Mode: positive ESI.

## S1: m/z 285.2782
285.276  25 C18H37O2+ precursor
283.149  9
275.262  9
258.257  28
257.246  100 C16H33O2+ (loss of C2H4)
215.206  8
215.058  9
203.101  8
187.168  8 C11H23O2+ (loss of C7H14)
181.156  9
173.154  11 C10H21O2+
153.124  8
151.099  9
123.123  8
122.061  10
117.152  10
117.090  9 C6H13O2+
110.105  10
ID: Composition C18H37O2+; not identified further. Likely class: Fatty Acyls. Estimated probability 0.94. RT = 9.1 min.
Ranked candidates for C18H36O2 [M+H]+: 0.25 stearic acid, CCCCCCCCCCCCCCCCCC(=O)O; 0.14 ethyl hexadecanoate, CCCCCCCCCCCCCCCC(=O)OCC; 0.61 none of these

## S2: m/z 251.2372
251.235  94 C17H31O+ precursor
249.108  30
234.224  24
233.227  100 C17H29+ (loss of H2O)
223.753  24
200.818  20
155.145  21
150.139  38
149.131  25
136.123  37
135.116  20 C10H15+
131.001  21
129.126  19 C8H17O+
125.096  10 C8H13O+
121.094  26
119.086  21 C9H11+
111.118  24 C8H15+
109.101  26 C8H13+
ID: Composition C17H31O+; not identified further. Estimated probability 0.94. RT = 7.7 min

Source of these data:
Sample origin: Homo sapiens
Instrument: maXis
Material: skin swab
Extract: ethanol-water (1:1)
Clinical group: healthy
Method: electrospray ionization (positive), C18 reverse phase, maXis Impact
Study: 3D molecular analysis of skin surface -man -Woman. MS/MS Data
